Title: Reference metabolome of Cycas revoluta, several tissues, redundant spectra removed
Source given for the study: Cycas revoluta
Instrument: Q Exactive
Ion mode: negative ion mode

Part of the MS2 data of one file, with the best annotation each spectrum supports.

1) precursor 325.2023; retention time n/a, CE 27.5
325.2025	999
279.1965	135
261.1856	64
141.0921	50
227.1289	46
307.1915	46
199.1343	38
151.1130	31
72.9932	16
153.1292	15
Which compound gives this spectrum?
Composition C18H29O5-; not identified further. Confidence 1.00.
Annotated peaks: 72.9932 C2HO3- | 141.0921 C8H13O2- | 151.1130 C10H15O- | 153.1292 C10H17O- | 199.1343 C11H19O3- | 227.1289 C12H19O4- (C6H10O lost) | 261.1856 C17H25O2- (CH2O2 + H2O lost) | 279.1965 C17H27O3- (CH2O2 lost) | 307.1915 C18H27O4- (H2O lost) | 325.2025 precursor

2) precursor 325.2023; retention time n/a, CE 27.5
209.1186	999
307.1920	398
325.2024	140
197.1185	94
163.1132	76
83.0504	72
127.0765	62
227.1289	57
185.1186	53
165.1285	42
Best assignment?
Composition C18H29O5-; not identified further. Confidence 1.00.
Annotated peaks: 83.0504 C5H7O- | 127.0765 C7H11O2- | 163.1132 C11H15O- | 165.1285 C11H17O- | 185.1186 C10H17O3- | 197.1185 C11H17O3- | 209.1186 C12H17O3- | 227.1289 C12H19O4- (C6H10O lost) | 307.1920 C18H27O4- (H2O lost) | 325.2024 precursor

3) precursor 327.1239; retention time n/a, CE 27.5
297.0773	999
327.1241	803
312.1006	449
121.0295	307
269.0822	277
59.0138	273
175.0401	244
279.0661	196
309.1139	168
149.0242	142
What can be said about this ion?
C19H19O5-; most likely C19H20O5 as [M-H]-. No structure assigned. Confidence 0.98.
Annotated peaks: 59.0138 C2H3O2- | 121.0295 C7H5O2- | 149.0242 C8H5O3- | 175.0401 C10H7O3- | 269.0822 C16H13O4- (C3H6O lost) | 279.0661 C17H11O4- (C2H8O lost) | 297.0773 C17H13O5- (C2H6 lost) | 309.1139 C19H17O4- (H2O lost) | 312.1006 C18H16O5-• | 327.1241 precursor

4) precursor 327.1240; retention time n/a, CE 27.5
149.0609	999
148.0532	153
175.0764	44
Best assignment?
C19H19O5-; most likely C19H20O5 as [M-H]-. No structure assigned. Confidence 0.85.
Annotated peaks: 148.0532 C9H8O2-• | 149.0609 C9H9O2- | 175.0764 C11H11O2-

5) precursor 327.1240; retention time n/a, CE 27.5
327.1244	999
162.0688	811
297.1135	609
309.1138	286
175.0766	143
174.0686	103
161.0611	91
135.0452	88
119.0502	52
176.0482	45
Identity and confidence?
C19H19O5-; most likely C19H20O5 as [M-H]-. No structure assigned. Confidence 1.00.
Chance of each structure for C19H20O5 [M-H]-: C=CCc1cc(O)c(O)c(C(CO)Cc2ccc3c(c2)OCO3)c1 (in silico), p=0.11 | something else, p=0.89
Annotated peaks: 119.0502 C8H7O- | 135.0452 C8H7O2- | 161.0611 C10H9O2- | 162.0688 C10H10O2-• | 174.0686 C11H10O2-• | 175.0766 C11H11O2- | 297.1135 C18H17O4- (CH2O lost) | 309.1138 C19H17O4- (H2O lost) | 327.1244 precursor

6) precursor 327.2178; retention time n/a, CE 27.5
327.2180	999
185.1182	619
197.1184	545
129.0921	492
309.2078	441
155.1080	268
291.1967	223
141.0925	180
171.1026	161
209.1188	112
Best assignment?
Composition C18H31O5-; not identified further. Confidence 1.00.
Annotated peaks: 129.0921 C7H13O2- | 141.0925 C8H13O2- | 155.1080 C9H15O2- | 171.1026 C9H15O3- | 185.1182 C10H17O3- | 197.1184 C11H17O3- | 209.1188 C12H17O3- | 291.1967 C18H27O3- (2 H2O lost) | 309.2078 C18H29O4- (H2O lost) | 327.2180 precursor

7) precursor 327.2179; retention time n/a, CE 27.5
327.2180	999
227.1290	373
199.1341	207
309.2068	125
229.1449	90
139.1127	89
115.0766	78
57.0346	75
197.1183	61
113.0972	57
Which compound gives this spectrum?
Composition C18H31O5-; not identified further. Likely class: Fatty Acyls. Confidence 1.00.
Annotated peaks: 57.0346 C3H5O- | 113.0972 C7H13O- | 115.0766 C6H11O2- | 139.1127 C9H15O- | 197.1183 C11H17O3- | 199.1341 C11H19O3- | 227.1290 C12H19O4- | 229.1449 C12H21O4- (C6H10O lost) | 309.2068 C18H29O4- (H2O lost) | 327.2180 precursor

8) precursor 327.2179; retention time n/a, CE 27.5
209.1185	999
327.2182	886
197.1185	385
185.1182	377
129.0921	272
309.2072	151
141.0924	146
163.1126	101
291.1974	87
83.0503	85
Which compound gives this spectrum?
Composition C18H31O5-; not identified further. Likely class: Fatty Acyls. Confidence 1.00.
Annotated peaks: 83.0503 C5H7O- | 129.0921 C7H13O2- | 141.0924 C8H13O2- | 163.1126 C11H15O- | 185.1182 C10H17O3- | 197.1185 C11H17O3- | 209.1185 C12H17O3- | 291.1974 C18H27O3- (2 H2O lost) | 309.2072 C18H29O4- (H2O lost) | 327.2182 precursor

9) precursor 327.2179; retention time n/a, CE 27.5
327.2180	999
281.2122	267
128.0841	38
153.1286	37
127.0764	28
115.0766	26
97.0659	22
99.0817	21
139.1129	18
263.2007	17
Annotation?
Composition C18H31O5-; not identified further. Confidence 0.99.
Annotated peaks: 97.0659 C6H9O- | 99.0817 C6H11O- | 115.0766 C6H11O2- | 127.0764 C7H11O2- | 139.1129 C9H15O- | 153.1286 C10H17O- | 281.2122 C17H29O3- (CH2O2 lost) | 327.2180 precursor

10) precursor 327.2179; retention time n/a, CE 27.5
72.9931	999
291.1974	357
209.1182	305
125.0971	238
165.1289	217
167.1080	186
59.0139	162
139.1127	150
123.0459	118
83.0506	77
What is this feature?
Composition C18H31O5-; not identified further. Confidence 0.99.
Annotated peaks: 59.0139 C2H3O2- | 72.9931 C2HO3- | 83.0506 C5H7O- | 123.0459 C7H7O2- | 125.0971 C8H13O- | 139.1127 C9H15O- | 165.1289 C11H17O- | 167.1080 C10H15O2- | 209.1182 C12H17O3- | 291.1974 C18H27O3- (2 H2O lost)

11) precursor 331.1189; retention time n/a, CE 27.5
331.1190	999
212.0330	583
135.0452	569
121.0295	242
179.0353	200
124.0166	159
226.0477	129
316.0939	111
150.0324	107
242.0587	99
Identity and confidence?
Composition C18H19O6-; not identified further. Confidence 0.99.
Annotated peaks: 121.0295 C7H5O2- | 124.0166 C6H4O3-• | 135.0452 C8H7O2- | 150.0324 C8H6O3-• | 179.0353 C9H7O4- | 212.0330 C9H8O6-• | 226.0477 C10H10O6-• | 242.0587 C14H10O4-• | 331.1190 precursor

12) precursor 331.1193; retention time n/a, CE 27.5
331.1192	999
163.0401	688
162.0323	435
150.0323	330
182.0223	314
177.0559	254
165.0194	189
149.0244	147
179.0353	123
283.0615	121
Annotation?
Composition C18H19O6-; not identified further. Confidence 1.00.
Annotated peaks: 149.0244 C8H5O3- | 150.0323 C8H6O3-• | 162.0323 C9H6O3-• | 163.0401 C9H7O3- | 165.0194 C8H5O4- | 177.0559 C10H9O3- | 179.0353 C9H7O4- | 182.0223 C8H6O5-• | 283.0615 C16H11O5- (C2H8O lost) | 331.1192 precursor

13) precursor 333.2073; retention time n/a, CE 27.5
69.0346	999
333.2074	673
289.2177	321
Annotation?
C20H29O4-; most likely C20H30O4 as [M-H]-. No structure assigned. Likely class: Prenol lipids. Confidence 0.91.
Annotated peaks: 69.0346 C4H5O- | 289.2177 C19H29O2- (CO2 lost) | 333.2074 precursor

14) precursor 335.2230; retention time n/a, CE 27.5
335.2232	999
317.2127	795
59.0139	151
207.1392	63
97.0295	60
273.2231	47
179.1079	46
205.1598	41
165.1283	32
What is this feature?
Composition C20H31O4-; not identified further. Likely class: Fatty Acyls. Confidence 1.00.
Annotated peaks: 59.0139 C2H3O2- | 97.0295 C5H5O2- | 165.1283 C11H17O- | 179.1079 C11H15O2- | 205.1598 C14H21O- | 207.1392 C13H19O2- | 273.2231 C19H29O- (CH2O3 lost) | 317.2127 C20H29O3- (H2O lost) | 335.2232 precursor

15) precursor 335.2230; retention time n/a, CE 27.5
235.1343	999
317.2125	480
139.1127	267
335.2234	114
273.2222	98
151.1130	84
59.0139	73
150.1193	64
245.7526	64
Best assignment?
Composition C20H31O4-; not identified further. Likely class: Fatty Acyls. Confidence 1.00.
Annotated peaks: 59.0139 C2H3O2- | 139.1127 C9H15O- | 151.1130 C10H15O- | 235.1343 C14H19O3- | 273.2222 C19H29O- (CH2O3 lost) | 317.2125 C20H29O3- (H2O lost) | 335.2234 precursor

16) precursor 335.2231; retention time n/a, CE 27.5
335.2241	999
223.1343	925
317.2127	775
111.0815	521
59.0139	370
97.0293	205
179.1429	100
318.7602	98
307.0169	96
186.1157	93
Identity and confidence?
Composition C20H31O4-; not identified further. Confidence 1.00.
Annotated peaks: 59.0139 C2H3O2- | 97.0293 C5H5O2- | 111.0815 C7H11O- | 223.1343 C13H19O3- | 317.2127 C20H29O3- (H2O lost) | 335.2241 precursor

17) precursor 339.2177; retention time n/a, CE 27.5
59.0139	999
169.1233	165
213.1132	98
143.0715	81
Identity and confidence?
C19H31O5-; most likely C19H32O5 as [M-H]-. No structure assigned. Confidence 0.77.
Annotated peaks: 59.0139 C2H3O2- | 143.0715 C7H11O3- | 169.1233 C10H17O2- | 213.1132 C11H17O4-

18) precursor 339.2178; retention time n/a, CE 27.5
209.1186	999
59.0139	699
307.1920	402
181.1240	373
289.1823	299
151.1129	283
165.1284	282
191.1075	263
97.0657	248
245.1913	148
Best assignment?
Composition C19H31O5-; not identified further. Likely class: Fatty Acyls. Confidence 1.00.
Annotated peaks: 59.0139 C2H3O2- | 97.0657 C6H9O- | 151.1129 C10H15O- | 165.1284 C11H17O- | 181.1240 C11H17O2- | 191.1075 C12H15O2- | 209.1186 C12H17O3- | 245.1913 C17H25O- (C2H6O4 lost) | 289.1823 C18H25O3- (CH6O2 lost) | 307.1920 C18H27O4- (CH4O lost)

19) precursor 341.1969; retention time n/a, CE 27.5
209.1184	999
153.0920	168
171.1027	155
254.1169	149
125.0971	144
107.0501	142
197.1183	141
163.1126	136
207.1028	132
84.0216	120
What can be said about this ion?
C18H29O6-; most likely C18H30O6 as [M-H]-. No structure assigned. Confidence 0.99.
Annotated peaks: 107.0501 C7H7O- | 125.0971 C8H13O- | 153.0920 C9H13O2- | 163.1126 C11H15O- | 171.1027 C9H15O3- | 197.1183 C11H17O3- | 207.1028 C12H15O3- | 209.1184 C12H17O3- | 254.1169 C13H18O5-•

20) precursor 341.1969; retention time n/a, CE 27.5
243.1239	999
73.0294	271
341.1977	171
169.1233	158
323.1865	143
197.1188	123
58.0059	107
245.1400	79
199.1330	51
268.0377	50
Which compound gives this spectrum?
C18H29O6-; most likely C18H30O6 as [M-H]-. No structure assigned. Confidence 0.99.
Annotated peaks: 73.0294 C3H5O2- | 169.1233 C10H17O2- | 197.1188 C11H17O3- | 243.1239 C12H19O5- (C6H10O lost) | 245.1400 C12H21O5- (C6H8O lost) | 323.1865 C18H27O5- (H2O lost) | 341.1977 precursor

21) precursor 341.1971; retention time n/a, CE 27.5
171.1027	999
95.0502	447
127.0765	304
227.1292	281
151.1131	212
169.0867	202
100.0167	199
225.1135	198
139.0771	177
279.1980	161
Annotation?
Composition C18H29O6-; not identified further. Confidence 1.00.
Annotated peaks: 95.0502 C6H7O- | 127.0765 C7H11O2- | 139.0771 C8H11O2- | 151.1131 C10H15O- | 169.0867 C9H13O3- | 171.1027 C9H15O3- | 225.1135 C12H17O4- | 227.1292 C12H19O4-

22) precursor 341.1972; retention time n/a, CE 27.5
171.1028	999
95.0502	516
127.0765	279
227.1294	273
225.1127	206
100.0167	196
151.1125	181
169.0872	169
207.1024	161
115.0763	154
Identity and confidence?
C18H29O6-; most likely C18H30O6 as [M-H]-. No structure assigned. Confidence 0.99.
Annotated peaks: 95.0502 C6H7O- | 115.0763 C6H11O2- | 127.0765 C7H11O2- | 151.1125 C10H15O- | 169.0872 C9H13O3- | 171.1028 C9H15O3- | 207.1024 C12H15O3- | 225.1127 C12H17O4- | 227.1294 C12H19O4-

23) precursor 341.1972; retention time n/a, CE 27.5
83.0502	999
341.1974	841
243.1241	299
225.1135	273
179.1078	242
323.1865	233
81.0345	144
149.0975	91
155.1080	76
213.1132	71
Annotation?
C18H29O6-; most likely C18H30O6 as [M-H]-. No structure assigned. Likely class: Fatty Acyls. Confidence 0.98.
Annotated peaks: 81.0345 C5H5O- | 83.0502 C5H7O- | 149.0975 C10H13O- | 155.1080 C9H15O2- | 179.1078 C11H15O2- | 213.1132 C11H17O4- | 225.1135 C12H17O4- | 243.1241 C12H19O5- (C6H10O lost) | 323.1865 C18H27O5- (H2O lost) | 341.1974 precursor

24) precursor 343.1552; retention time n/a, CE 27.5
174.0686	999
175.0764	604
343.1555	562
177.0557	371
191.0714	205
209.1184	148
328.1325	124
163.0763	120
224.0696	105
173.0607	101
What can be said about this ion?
C20H23O5-; most likely C20H24O5 as [M-H]-. No structure assigned. Confidence 1.00.
Chance of each structure for C20H24O5 [M-H]-: CC=Cc1cc(OC)c(O)c(C(CO)Cc2ccc(O)c(OC)c2)c1, p=0.39 | 3,4-Divanillyltetrahydrofuran, COc1cc(CC2COCC2Cc2ccc(O)c(OC)c2)ccc1O, p=0.07 | C=C(Cc1ccc(O)c(OC)c1)C(CO)Cc1ccc(O)c(OC)c1, p=0.05 | something else, p=0.49
Annotated peaks: 163.0763 C10H11O2- | 173.0607 C11H9O2- | 174.0686 C11H10O2-• | 175.0764 C11H11O2- | 177.0557 C10H9O3- | 191.0714 C11H11O3- | 209.1184 C12H17O3- | 224.0696 C11H12O5-• | 328.1325 C19H20O5-• | 343.1555 precursor

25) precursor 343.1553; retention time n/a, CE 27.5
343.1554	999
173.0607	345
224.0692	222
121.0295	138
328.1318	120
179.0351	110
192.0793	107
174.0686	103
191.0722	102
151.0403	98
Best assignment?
C20H23O5-; most likely C20H24O5 as [M-H]-. No structure assigned. Confidence 0.99.
Chance of each structure for C20H24O5 [M-H]-: 3,4-Divanillyltetrahydrofuran, COc1cc(CC2COCC2Cc2ccc(O)c(OC)c2)ccc1O, p=0.31 | COc1ccc(CC2COCC2Cc2ccc(O)c(O)c2)cc1OC, p=0.03 | COc1cc(CC2COC(c3ccc(O)c(OC)c3)C2C)ccc1O, p=0.03 | something else, p=0.63
Annotated peaks: 121.0295 C7H5O2- | 151.0403 C8H7O3- | 173.0607 C11H9O2- | 174.0686 C11H10O2-• | 179.0351 C9H7O4- | 191.0722 C11H11O3- | 192.0793 C11H12O3-• | 224.0692 C11H12O5-• | 328.1318 C19H20O5-• | 343.1554 precursor

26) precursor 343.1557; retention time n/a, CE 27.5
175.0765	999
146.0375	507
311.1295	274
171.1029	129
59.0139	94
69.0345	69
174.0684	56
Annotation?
C20H23O5-; most likely C20H24O5 as [M-H]-. No structure assigned. Confidence 0.98.
Annotated peaks: 59.0139 C2H3O2- | 69.0345 C4H5O- | 146.0375 C9H6O2-• | 171.1029 C9H15O3- | 175.0765 C11H11O2- | 311.1295 C19H19O4- (CH4O lost)

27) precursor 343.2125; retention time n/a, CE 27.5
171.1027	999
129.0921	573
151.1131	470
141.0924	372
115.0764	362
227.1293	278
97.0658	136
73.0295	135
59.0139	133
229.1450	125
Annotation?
Composition C18H31O6-; not identified further. Likely class: Fatty Acyls. Confidence 1.00.
Annotated peaks: 59.0139 C2H3O2- | 73.0295 C3H5O2- | 97.0658 C6H9O- | 115.0764 C6H11O2- | 129.0921 C7H13O2- | 141.0924 C8H13O2- | 151.1131 C10H15O- | 171.1027 C9H15O3- | 227.1293 C12H19O4- | 229.1450 C12H21O4-

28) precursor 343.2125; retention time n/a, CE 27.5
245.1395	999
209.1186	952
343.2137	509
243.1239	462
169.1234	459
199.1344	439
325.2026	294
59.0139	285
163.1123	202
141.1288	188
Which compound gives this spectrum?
Composition C18H31O6-; not identified further. Confidence 1.00.
Annotated peaks: 59.0139 C2H3O2- | 141.1288 C9H17O- | 163.1123 C11H15O- | 169.1234 C10H17O2- | 199.1344 C11H19O3- | 209.1186 C12H17O3- | 243.1239 C12H19O5- | 245.1395 C12H21O5- (C6H10O lost) | 325.2026 C18H29O5- (H2O lost) | 343.2137 precursor

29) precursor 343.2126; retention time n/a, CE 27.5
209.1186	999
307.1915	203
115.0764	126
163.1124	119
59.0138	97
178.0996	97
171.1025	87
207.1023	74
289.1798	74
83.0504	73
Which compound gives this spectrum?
Composition C18H31O6-; not identified further. Likely class: Fatty Acyls. Confidence 1.00.
Annotated peaks: 59.0138 C2H3O2- | 83.0504 C5H7O- | 115.0764 C6H11O2- | 163.1124 C11H15O- | 171.1025 C9H15O3- | 209.1186 C12H17O3- | 307.1915 C18H27O4- (2 H2O lost)

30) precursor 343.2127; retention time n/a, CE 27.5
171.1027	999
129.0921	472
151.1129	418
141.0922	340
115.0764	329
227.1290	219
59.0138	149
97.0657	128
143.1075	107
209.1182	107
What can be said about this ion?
Composition C18H31O6-; not identified further. Likely class: Fatty Acyls. Confidence 1.00.
Annotated peaks: 59.0138 C2H3O2- | 97.0657 C6H9O- | 115.0764 C6H11O2- | 129.0921 C7H13O2- | 141.0922 C8H13O2- | 143.1075 C8H15O2- | 151.1129 C10H15O- | 171.1027 C9H15O3- | 209.1182 C12H17O3- | 227.1290 C12H19O4-

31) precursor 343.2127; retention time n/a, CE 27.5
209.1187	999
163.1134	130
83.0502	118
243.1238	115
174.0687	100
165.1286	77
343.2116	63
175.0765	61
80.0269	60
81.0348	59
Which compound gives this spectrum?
Composition C18H31O6-; not identified further. Likely class: Fatty Acyls. Confidence 1.00.
Annotated peaks: 81.0348 C5H5O- | 83.0502 C5H7O- | 163.1134 C11H15O- | 165.1286 C11H17O- | 174.0687 C11H10O2-• | 175.0765 C11H11O2- | 209.1187 C12H17O3- | 243.1238 C12H19O5- | 343.2116 precursor

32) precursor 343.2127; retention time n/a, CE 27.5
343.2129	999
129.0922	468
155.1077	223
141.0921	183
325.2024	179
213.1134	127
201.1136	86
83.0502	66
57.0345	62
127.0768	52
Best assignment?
Composition C18H31O6-; not identified further. Confidence 1.00.
Annotated peaks: 57.0345 C3H5O- | 83.0502 C5H7O- | 127.0768 C7H11O2- | 129.0922 C7H13O2- | 141.0921 C8H13O2- | 155.1077 C9H15O2- | 201.1136 C10H17O4- | 213.1134 C11H17O4- | 325.2024 C18H29O5- (H2O lost) | 343.2129 precursor

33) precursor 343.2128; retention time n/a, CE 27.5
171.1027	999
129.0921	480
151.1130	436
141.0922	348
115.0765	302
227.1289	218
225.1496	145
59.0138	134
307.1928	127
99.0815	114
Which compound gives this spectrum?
Composition C18H31O6-; not identified further. Likely class: Fatty Acyls. Confidence 1.00.
Annotated peaks: 59.0138 C2H3O2- | 99.0815 C6H11O- | 115.0765 C6H11O2- | 129.0921 C7H13O2- | 141.0922 C8H13O2- | 151.1130 C10H15O- | 171.1027 C9H15O3- | 225.1496 C13H21O3- | 227.1289 C12H19O4- | 307.1928 C18H27O4- (2 H2O lost)

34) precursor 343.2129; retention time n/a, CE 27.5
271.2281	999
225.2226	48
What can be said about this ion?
Composition C18H31O6-; not identified further. Likely class: Carboxylic acids and derivatives. Confidence 0.99.
Annotated peaks: 225.2226 C15H29O- | 271.2281 C16H31O3- (C2O3 lost)

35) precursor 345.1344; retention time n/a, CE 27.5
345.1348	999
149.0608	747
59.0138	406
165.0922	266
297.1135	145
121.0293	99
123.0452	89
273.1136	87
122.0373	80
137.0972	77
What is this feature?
Composition C19H21O6-; not identified further. Confidence 0.99.
Annotated peaks: 59.0138 C2H3O2- | 121.0293 C7H5O2- | 122.0373 C7H6O2-• | 123.0452 C7H7O2- | 137.0972 C9H13O- | 149.0608 C9H9O2- | 165.0922 C10H13O2- | 273.1136 C16H17O4- (C3H4O2 lost) | 297.1135 C18H17O4- (CH4O2 lost) | 345.1348 precursor

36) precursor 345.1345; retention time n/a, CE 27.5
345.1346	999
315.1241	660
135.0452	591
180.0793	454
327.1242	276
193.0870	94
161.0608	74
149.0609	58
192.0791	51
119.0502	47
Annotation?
Composition C19H21O6-; not identified further. Confidence 1.00.
Annotated peaks: 119.0502 C8H7O- | 135.0452 C8H7O2- | 149.0609 C9H9O2- | 161.0608 C10H9O2- | 180.0793 C10H12O3-• | 193.0870 C11H13O3- | 315.1241 C18H19O5- (CH2O lost) | 327.1242 C19H19O5- (H2O lost) | 345.1346 precursor

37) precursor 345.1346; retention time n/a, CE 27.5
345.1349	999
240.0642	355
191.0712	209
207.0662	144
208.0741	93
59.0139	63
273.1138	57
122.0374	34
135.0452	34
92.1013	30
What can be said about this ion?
Composition C19H21O6-; not identified further. Confidence 0.99.
Annotated peaks: 59.0139 C2H3O2- | 135.0452 C8H7O2- | 191.0712 C11H11O3- | 207.0662 C11H11O4- | 208.0741 C11H12O4-• | 240.0642 C11H12O6-• | 273.1138 C16H17O4- (C3H4O2 lost) | 345.1349 precursor

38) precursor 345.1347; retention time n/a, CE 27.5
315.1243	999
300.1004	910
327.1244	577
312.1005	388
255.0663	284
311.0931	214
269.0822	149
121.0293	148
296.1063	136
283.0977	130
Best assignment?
Composition C19H21O6-; not identified further. Likely class: 2-arylbenzofuran flavonoids. Confidence 1.00.
Annotated peaks: 121.0293 C7H5O2- | 255.0663 C15H11O4- (C4H10O2 lost) | 269.0822 C16H13O4- (C3H8O2 lost) | 283.0977 C17H15O4- (C2H6O2 lost) | 296.1063 C18H16O4-• | 300.1004 C17H16O5-• | 311.0931 C18H15O5- (CH6O lost) | 312.1005 C18H16O5-• | 315.1243 C18H19O5- (CH2O lost) | 327.1244 C19H19O5- (H2O lost)
